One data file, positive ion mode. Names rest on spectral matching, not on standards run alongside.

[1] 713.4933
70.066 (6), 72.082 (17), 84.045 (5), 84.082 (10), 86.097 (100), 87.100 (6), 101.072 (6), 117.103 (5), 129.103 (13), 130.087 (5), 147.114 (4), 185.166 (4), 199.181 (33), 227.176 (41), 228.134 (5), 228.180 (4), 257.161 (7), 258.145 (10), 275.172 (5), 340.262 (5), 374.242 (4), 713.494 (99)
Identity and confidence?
Ion formula C34H65N8O8+; adduct and structure open. Class: Carboxylic acids and derivatives. RT 7.8 min.
Peak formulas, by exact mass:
- 713.494: C34H65N8O8+ (precursor)
- 340.262: C18H34N3O3+
- 275.172: C11H23N4O4+
- 258.145: C9H18N6O3+•
- 227.176: C12H23N2O2+
- 199.181: C11H23N2O+
- 185.166: C10H21N2O+
- 147.114: C6H15N2O2+
- 130.087: C6H12NO2+
- 129.103: C6H13N2O+
- 117.103: C5H13N2O+
- 101.072: C4H9N2O+
- 86.097: C5H12N+
- 84.082: C5H10N+
- 84.045: C4H6NO+
- 72.082: C4H10N+
- 70.066: C4H8N+

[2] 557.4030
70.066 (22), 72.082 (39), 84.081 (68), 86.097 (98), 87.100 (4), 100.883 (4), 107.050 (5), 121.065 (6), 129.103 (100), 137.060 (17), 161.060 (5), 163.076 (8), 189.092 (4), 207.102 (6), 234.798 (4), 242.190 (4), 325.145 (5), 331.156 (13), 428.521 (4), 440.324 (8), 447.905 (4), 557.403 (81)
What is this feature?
Likely formula C27H52N6O6 ([M+H]+, ion C27H53N6O6+). RT 7.8 min.
Peak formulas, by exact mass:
- 557.403: C27H53N6O6+ (precursor)
- 440.324: C22H42N5O4+
- 189.092: C12H13O2+
- 163.076: C10H11O2+
- 161.060: C10H9O2+
- 137.060: C8H9O2+
- 129.103: C6H13N2O+
- 121.065: C8H9O+
- 107.050: C7H7O+
- 86.097: C5H12N+
- 84.081: C5H10N+
- 72.082: C4H10N+
- 70.066: C4H8N+

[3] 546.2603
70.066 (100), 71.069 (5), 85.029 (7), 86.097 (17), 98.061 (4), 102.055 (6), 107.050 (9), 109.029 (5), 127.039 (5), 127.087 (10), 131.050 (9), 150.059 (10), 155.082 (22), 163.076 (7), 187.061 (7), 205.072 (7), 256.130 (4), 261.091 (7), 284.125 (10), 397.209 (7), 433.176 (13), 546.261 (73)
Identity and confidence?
Likely formula C23H39N5O8S ([M+H]+, ion C23H40N5O8S+). RT 7.8 min.
Peak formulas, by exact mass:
- 546.261: C23H40N5O8S+ (precursor)
- 397.209: C18H29N4O6+
- 284.125: C12H18N3O5+
- 256.130: C11H18N3O4+
- 205.072: C8H13O6+
- 187.061: C8H11O5+
- 163.076: C10H11O2+
- 155.082: C7H11N2O2+
- 150.059: C5H12NO2S+
- 131.050: C9H7O+
- 127.087: C6H11N2O+
- 127.039: C6H7O3+
- 109.029: C6H5O2+
- 107.050: C7H7O+
- 102.055: C4H8NO2+
- 98.061: C5H8NO+
- 86.097: C5H12N+
- 85.029: C4H5O2+
- 70.066: C4H8N+

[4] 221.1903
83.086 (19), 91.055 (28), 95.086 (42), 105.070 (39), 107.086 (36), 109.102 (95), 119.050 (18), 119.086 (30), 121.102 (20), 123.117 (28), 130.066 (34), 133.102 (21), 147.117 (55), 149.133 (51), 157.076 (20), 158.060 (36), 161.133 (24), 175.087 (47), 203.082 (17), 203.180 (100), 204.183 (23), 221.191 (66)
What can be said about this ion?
Likely formula C15H24O ([M+H]+, ion C15H25O+). RT 7.8 min.
Peak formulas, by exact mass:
- 221.191: C15H25O+ (precursor)
- 203.180: C15H23+ (H2O lost)
- 161.133: C12H17+ (C3H8O lost)
- 149.133: C11H17+ (C4H8O lost)
- 147.117: C11H15+ (C4H10O lost)
- 133.102: C10H13+ (C5H12O lost)
- 123.117: C9H15+ (C6H10O lost)
- 121.102: C9H13+
- 119.086: C9H11+
- 109.102: C8H13+
- 107.086: C8H11+
- 105.070: C8H9+
- 95.086: C7H11+
- 91.055: C7H7+
- 83.086: C6H11+
Candidates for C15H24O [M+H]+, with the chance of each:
- b-Caryophyllene oxide, C=C1CCC2OC2(C)CCC2C1CC2(C)C (0.16)
- 8,9-Epoxycedrane, CC1CCC2C(C)(C)C3CC12CC1OC13C (0.04)
- not listed (0.80)

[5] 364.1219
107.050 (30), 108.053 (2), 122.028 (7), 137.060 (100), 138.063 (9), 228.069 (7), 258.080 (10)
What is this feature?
Likely formula C18H21NO5S ([M+H]+, ion C18H22NO5S+). RT 7.8 min.
Peak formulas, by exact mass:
- 258.080: C11H16NO4S+
- 228.069: C10H14NO3S+
- 137.060: C8H9O2+
- 122.028: C3H8NO2S+
- 107.050: C7H7O+

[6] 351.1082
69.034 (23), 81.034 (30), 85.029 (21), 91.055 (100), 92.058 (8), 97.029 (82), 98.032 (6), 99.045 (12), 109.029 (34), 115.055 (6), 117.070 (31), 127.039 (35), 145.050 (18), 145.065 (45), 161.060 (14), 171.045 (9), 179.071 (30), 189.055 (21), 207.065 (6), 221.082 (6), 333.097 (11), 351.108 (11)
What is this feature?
Ion formula C17H19O8+; adduct and structure open. RT 7.8 min.
Peak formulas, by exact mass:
- 351.108: C17H19O8+ (precursor)
- 221.082: C12H13O4+
- 189.055: C11H9O3+
- 179.071: C10H11O3+
- 171.045: C11H7O2+
- 161.060: C10H9O2+
- 145.065: C10H9O+
- 145.050: C6H9O4+
- 127.039: C6H7O3+
- 117.070: C9H9+
- 115.055: C9H7+
- 109.029: C6H5O2+
- 99.045: C5H7O2+
- 97.029: C5H5O2+
- 91.055: C7H7+
- 85.029: C4H5O2+
- 81.034: C5H5O+
- 69.034: C4H5O+

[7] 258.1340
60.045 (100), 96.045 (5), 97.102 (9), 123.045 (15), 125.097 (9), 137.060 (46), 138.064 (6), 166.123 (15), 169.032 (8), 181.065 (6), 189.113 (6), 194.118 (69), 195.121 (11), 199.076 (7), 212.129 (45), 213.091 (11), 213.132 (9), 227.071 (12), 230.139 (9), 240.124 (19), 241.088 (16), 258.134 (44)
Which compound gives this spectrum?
Ion formula C12H20NO5+; adduct and structure open. RT 7.8 min.
Peak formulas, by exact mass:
- 258.134: C12H20NO5+ (precursor)
- 240.124: C12H18NO4+ (H2O lost)
- 230.139: C11H20NO4+ (CO lost)
- 212.129: C11H18NO3+ (CH2O2 lost)
- 194.118: C11H16NO2+ (CH2O2 + H2O lost)
- 189.113: C9H17O4+ (C3H3NO lost)
- 166.123: C10H16NO+ (C2H4O4 lost)
- 137.060: C8H9O2+
- 125.097: C8H13O+
- 123.045: C7H7O2+
- 97.102: C7H13+
- 96.045: C5H6NO+
- 60.045: C2H6NO+
Candidates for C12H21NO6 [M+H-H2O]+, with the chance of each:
- O=C(O)CCCCCCCC(=O)NC(CO)C(=O)O (in silico) (0.21)
- not listed (0.79)

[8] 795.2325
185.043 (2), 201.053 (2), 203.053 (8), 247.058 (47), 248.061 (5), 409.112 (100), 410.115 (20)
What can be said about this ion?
Ion formula C34H44NaO20+; adduct and structure open. RT 7.8 min.
Peak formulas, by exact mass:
- 409.112: C17H22NaO10+
- 247.058: C11H12NaO5+
- 203.053: C6H12NaO6+

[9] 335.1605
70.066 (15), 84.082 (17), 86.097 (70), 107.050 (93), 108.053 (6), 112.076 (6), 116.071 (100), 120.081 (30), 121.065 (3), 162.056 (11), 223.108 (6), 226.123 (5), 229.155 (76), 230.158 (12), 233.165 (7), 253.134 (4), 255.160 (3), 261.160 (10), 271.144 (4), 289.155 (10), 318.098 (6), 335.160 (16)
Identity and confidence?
Likely formula C17H22N2O5 ([M+H]+, ion C17H23N2O5+). Class: Carboxylic acids and derivatives. RT 7.8 min.
Peak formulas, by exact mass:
- 335.160: C17H23N2O5+ (precursor)
- 289.155: C16H21N2O3+ (CH2O2 lost)
- 261.160: C15H21N2O2+ (C2H2O3 lost)
- 233.165: C14H21N2O+
- 223.108: C11H15N2O3+
- 162.056: C9H8NO2+
- 120.081: C8H10N+
- 116.071: C5H10NO2+
- 112.076: C6H10NO+
- 107.050: C7H7O+
- 86.097: C5H12N+
- 84.082: C5H10N+
- 70.066: C4H8N+

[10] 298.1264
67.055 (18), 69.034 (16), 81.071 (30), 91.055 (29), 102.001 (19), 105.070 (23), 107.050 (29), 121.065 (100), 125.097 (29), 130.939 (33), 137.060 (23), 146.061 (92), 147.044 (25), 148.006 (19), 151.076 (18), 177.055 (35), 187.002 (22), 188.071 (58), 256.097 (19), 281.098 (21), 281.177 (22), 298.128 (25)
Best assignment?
Likely formula C12H21NO6 ([M+Na]+, ion C12H21NNaO6+). This ion alone may not settle the call. RT 7.9 min.
Peak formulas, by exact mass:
- 298.128: C12H21NNaO6+ (precursor)
- 188.071: C11H10NO2+
- 177.055: C10H9O3+
- 151.076: C9H11O2+
- 147.044: C9H7O2+
- 146.061: C9H8NO+
- 137.060: C8H9O2+
- 125.097: C8H13O+
- 121.065: C8H9O+
- 107.050: C7H7O+
- 105.070: C8H9+
- 91.055: C7H7+
- 81.071: C6H9+
- 69.034: C4H5O+
- 67.055: C5H7+

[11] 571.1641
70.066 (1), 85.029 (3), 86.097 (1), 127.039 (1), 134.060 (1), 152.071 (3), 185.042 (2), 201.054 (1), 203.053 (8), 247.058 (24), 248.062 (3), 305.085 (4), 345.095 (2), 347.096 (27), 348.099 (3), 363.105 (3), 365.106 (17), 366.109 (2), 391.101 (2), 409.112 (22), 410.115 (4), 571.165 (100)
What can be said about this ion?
Likely formula C23H32O15 ([M+Na]+, ion C23H32NaO15+). RT 7.9 min.
Peak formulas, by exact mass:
- 571.165: C23H32NaO15+ (precursor)
- 409.112: C17H22NaO10+
- 391.101: C17H20NaO9+
- 365.106: C12H22NaO11+
- 347.096: C12H20NaO10+
- 247.058: C11H12NaO5+
- 203.053: C6H12NaO6+
- 201.054: C10H10NaO3+
- 185.042: C6H10NaO5+
- 85.029: C4H5O2+

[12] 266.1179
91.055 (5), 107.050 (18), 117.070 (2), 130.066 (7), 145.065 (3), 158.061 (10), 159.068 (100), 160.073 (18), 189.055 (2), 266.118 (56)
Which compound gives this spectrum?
Likely formula C17H15NO2 ([M+H]+, ion C17H16NO2+). RT 7.9 min.
Peak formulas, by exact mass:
- 266.118: C17H16NO2+ (precursor)
- 159.068: C10H9NO+•
- 158.061: C10H8NO+
- 130.066: C9H8N+
- 107.050: C7H7O+
- 91.055: C7H7+

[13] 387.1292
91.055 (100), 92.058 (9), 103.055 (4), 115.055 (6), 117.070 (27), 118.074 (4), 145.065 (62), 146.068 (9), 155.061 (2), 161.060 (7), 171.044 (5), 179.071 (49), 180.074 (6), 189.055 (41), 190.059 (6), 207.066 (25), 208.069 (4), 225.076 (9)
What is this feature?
Likely formula C17H22O10 ([M+H]+, ion C17H23O10+). RT 7.9 min.
Peak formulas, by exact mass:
- 225.076: C11H13O5+
- 207.066: C11H11O4+
- 189.055: C11H9O3+
- 179.071: C10H11O3+
- 171.044: C11H7O2+
- 161.060: C10H9O2+
- 145.065: C10H9O+
- 117.070: C9H9+
- 115.055: C9H7+
- 103.055: C8H7+
- 91.055: C7H7+

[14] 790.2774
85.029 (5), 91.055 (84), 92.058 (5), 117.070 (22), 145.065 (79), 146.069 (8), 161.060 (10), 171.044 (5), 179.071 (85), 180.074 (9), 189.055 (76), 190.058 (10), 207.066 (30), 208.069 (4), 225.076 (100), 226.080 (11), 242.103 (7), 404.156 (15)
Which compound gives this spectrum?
Likely formula C17H22O10 ([2M+NH4]+, ion C34H48NO20+). This ion alone may not settle the call. RT 7.9 min.
Peak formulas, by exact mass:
- 404.156: C17H26NO10+
- 242.103: C11H16NO5+
- 225.076: C11H13O5+
- 207.066: C11H11O4+
- 189.055: C11H9O3+
- 179.071: C10H11O3+
- 171.044: C11H7O2+
- 161.060: C10H9O2+
- 145.065: C10H9O+
- 117.070: C9H9+
- 91.055: C7H7+
- 85.029: C4H5O2+

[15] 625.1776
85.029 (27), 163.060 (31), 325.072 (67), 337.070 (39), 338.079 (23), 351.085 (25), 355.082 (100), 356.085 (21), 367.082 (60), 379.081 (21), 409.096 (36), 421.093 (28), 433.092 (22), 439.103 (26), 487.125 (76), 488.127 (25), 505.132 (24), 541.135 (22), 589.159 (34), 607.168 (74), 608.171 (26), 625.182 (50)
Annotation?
Level 4: C28H23F3N8O6 | [M+H]+. RT 7.9 min.
Peak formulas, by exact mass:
- 625.182: C28H24F3N8O6+ (precursor)
- 607.168: C28H22F3N8O5+ (H2O lost)
- 589.159: C28H20F3N8O4+ (2 H2O lost)
- 163.060: C6H11O5+
- 85.029: C4H5O2+

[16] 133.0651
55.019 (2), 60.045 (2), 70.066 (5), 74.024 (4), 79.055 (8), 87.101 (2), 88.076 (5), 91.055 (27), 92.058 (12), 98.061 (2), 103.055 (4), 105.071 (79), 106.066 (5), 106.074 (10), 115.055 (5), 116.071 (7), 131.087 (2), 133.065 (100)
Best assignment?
Ion formula C9H9O+; adduct and structure open. RT 7.9 min.
Peak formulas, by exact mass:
- 133.065: C9H9O+ (precursor)
- 115.055: C9H7+ (H2O lost)
- 105.071: C8H9+ (CO lost)
- 103.055: C8H7+ (CH2O lost)
- 91.055: C7H7+ (C2H2O lost)
- 79.055: C6H7+ (C3H2O lost)

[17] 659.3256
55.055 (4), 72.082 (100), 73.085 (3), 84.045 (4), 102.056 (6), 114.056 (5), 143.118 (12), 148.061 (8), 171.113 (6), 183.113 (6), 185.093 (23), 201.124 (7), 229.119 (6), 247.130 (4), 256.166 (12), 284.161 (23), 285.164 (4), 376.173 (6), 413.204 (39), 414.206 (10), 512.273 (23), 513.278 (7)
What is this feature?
Likely formula C28H46N6O12 ([M+H]+, ion C28H47N6O12+). Class: Carboxylic acids and derivatives. RT 7.9 min.
Peak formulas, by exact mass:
- 376.173: C15H26N3O8+
- 284.161: C13H22N3O4+
- 256.166: C12H22N3O3+
- 229.119: C10H17N2O4+
- 201.124: C9H17N2O3+
- 185.093: C8H13N2O3+
- 183.113: C9H15N2O2+
- 171.113: C8H15N2O2+
- 148.061: C5H10NO4+
- 143.118: C7H15N2O+
- 114.056: C5H8NO2+
- 102.056: C4H8NO2+
- 72.082: C4H10N+
Candidates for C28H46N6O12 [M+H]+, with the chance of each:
- CC(=O)NC(C)C(=O)NC(C)C(=O)NC(C(=O)NC(CCC(=O)O)C(=O)NC(C(=O)NC(CCC(=O)O)C(=O)O)C(C)C)C(C)C (in silico) (0.12)
- not listed (0.88)

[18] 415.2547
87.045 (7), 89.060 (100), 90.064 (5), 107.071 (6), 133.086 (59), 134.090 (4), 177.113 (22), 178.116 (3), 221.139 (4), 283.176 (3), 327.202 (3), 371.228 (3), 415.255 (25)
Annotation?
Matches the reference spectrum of Nonaethylene glycol. Formula C18H38O10, ion [M+H]+, structure OCCOCCOCCOCCOCCOCCOCCOCCOCCO. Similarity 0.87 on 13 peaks. RT 7.9 min.
Peak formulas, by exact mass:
- 415.255: C18H39O10+ (precursor)
- 371.228: C16H35O9+ (C2H4O lost)
- 283.176: C12H27O7+ from *OCCOCCOCCOCCOCCOCCO
- 221.139: C10H21O5+ from *CCOCCOCCOCCOCCO
- 177.113: C8H17O4+ from *CCOCCOCCOCCO
- 133.086: C6H13O3+ from *CCOCCOCCO
- 107.071: C4H11O3+ from *OCCOCCO
- 89.060: C4H9O2+ from *CCOCCO
- 87.045: C4H7O2+

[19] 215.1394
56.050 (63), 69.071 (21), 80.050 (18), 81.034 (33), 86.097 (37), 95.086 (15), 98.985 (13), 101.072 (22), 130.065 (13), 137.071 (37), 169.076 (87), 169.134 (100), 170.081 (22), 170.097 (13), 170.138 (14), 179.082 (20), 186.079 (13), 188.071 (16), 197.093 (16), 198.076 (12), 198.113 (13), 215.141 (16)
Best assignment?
Likely formula C10H18N2O3 ([M+H]+, ion C10H19N2O3+). Class: Carboxylic acids and derivatives. RT 7.9 min.
Peak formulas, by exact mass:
- 215.141: C10H19N2O3+ (precursor)
- 198.113: C10H16NO3+ (NH3 lost)
- 169.134: C9H17N2O+ (CH2O2 lost)
- 137.071: C7H9N2O+ (C3H10O2 lost)
- 130.065: C9H8N+ (CH11NO3 lost)
- 101.072: C4H9N2O+
- 95.086: C7H11+
- 86.097: C5H12N+
- 81.034: C5H5O+
- 80.050: C5H6N+
- 69.071: C5H9+
- 56.050: C3H6N+

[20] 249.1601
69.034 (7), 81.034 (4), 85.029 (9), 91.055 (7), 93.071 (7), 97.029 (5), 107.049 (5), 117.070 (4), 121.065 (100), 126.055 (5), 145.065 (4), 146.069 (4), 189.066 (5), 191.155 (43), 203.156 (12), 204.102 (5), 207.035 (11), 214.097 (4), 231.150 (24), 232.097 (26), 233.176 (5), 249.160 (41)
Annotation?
Ion formula C14H21N2O2+; adduct and structure open. RT 7.9 min.
Peak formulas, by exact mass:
- 249.160: C14H21N2O2+ (precursor)
- 231.150: C14H19N2O+ (H2O lost)
- 204.102: C12H14NO2+ (C2H7N lost)
- 203.156: C13H19N2+ (CH2O2 lost)
- 191.155: C12H19N2+ (C2H2O2 lost)
- 145.065: C10H9O+
- 126.055: C6H8NO2+
- 121.065: C8H9O+
- 117.070: C9H9+
- 107.049: C7H7O+
- 97.029: C5H5O2+
- 93.071: C7H9+
- 91.055: C7H7+
- 85.029: C4H5O2+
- 81.034: C5H5O+
- 69.034: C4H5O+

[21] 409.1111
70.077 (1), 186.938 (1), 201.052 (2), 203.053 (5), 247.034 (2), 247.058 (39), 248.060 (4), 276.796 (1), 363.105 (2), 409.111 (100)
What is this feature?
Likely formula C17H22O10 ([M+Na]+, ion C17H22NaO10+). RT 8.0 min.
Peak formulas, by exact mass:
- 409.111: C17H22NaO10+ (precursor)
- 247.058: C11H12NaO5+
- 203.053: C6H12NaO6+

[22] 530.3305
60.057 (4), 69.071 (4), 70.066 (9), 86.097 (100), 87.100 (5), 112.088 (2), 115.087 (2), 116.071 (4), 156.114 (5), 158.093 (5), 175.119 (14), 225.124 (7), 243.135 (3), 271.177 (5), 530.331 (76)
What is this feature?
Ion formula C23H44N7O7+; adduct and structure open. RT 8.0 min.
Peak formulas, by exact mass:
- 530.331: C23H44N7O7+ (precursor)
- 271.177: C12H23N4O3+
- 225.124: C11H17N2O3+
- 175.119: C6H15N4O2+
- 158.093: C6H12N3O2+
- 156.114: C7H14N3O+
- 116.071: C5H10NO2+
- 86.097: C5H12N+
- 70.066: C4H8N+
- 69.071: C5H9+

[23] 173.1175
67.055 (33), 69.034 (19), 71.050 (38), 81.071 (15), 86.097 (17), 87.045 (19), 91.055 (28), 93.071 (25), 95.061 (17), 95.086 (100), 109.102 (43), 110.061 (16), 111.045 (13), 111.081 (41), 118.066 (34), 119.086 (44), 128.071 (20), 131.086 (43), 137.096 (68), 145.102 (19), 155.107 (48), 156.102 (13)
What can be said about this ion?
The ion is best explained as C9H17O3+. RT 8.0 min.
Peak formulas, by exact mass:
- 155.107: C9H15O2+ (H2O lost)
- 137.096: C9H13O+ (2 H2O lost)
- 119.086: C9H11+ (3 H2O lost)
- 111.081: C7H11O+ (C2H6O2 lost)
- 111.045: C6H7O2+ (C3H10O lost)
- 109.102: C8H13+ (CH2O2 + H2O lost)
- 95.086: C7H11+ (C2H6O3 lost)
- 93.071: C7H9+ (C2H8O3 lost)
- 91.055: C7H7+ (C2H10O3 lost)
- 87.045: C4H7O2+ (C5H10O lost)
- 81.071: C6H9+ (C3H8O3 lost)
- 71.050: C4H7O+
- 69.034: C4H5O+
- 67.055: C5H7+

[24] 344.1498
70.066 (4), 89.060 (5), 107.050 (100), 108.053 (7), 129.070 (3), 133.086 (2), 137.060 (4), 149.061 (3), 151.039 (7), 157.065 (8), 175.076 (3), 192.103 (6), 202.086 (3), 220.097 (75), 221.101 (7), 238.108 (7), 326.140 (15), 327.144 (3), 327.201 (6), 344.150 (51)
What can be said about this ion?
Ion formula C19H22NO5+; adduct and structure open. RT 8.0 min.
Peak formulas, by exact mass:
- 344.150: C19H22NO5+ (precursor)
- 326.140: C19H20NO4+ (H2O lost)
- 238.108: C12H16NO4+
- 220.097: C12H14NO3+
- 192.103: C11H14NO2+
- 157.065: C11H9O+
- 151.039: C8H7O3+
- 107.050: C7H7O+

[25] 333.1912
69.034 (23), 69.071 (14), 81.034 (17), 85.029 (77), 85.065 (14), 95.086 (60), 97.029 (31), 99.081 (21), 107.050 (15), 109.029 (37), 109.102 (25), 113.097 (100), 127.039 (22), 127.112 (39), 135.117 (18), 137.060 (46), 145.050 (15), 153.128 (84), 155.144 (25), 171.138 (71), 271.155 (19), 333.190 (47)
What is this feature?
Ion formula C16H29O7+; adduct and structure open. RT 8.0 min.
Peak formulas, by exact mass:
- 333.190: C16H29O7+ (precursor)
- 271.155: C14H23O5+ (C2H6O2 lost)
- 171.138: C10H19O2+
- 155.144: C10H19O+
- 153.128: C10H17O+
- 145.050: C6H9O4+
- 137.060: C8H9O2+
- 135.117: C10H15+
- 127.112: C8H15O+
- 127.039: C6H7O3+
- 113.097: C7H13O+
- 109.102: C8H13+
- 109.029: C6H5O2+
- 107.050: C7H7O+
- 99.081: C6H11O+
- 97.029: C5H5O2+
- 95.086: C7H11+
- 85.065: C5H9O+
- 85.029: C4H5O2+
- 81.034: C5H5O+
- 69.071: C5H9+
- 69.034: C4H5O+

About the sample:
Organism: Cyrtopodium glutiniferum
Instrument: Q Exactive Plus
Preparation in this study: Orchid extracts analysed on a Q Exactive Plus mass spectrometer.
Study design: Extracts of the orchid Cyrtopodium glutiniferum from the Brazilian Atlantic Forest were profiled by LC-MS for bioprospecting of potentially therapeutic compounds. Runs come from two sample groups, each with three samples injected in triplicate.
Study: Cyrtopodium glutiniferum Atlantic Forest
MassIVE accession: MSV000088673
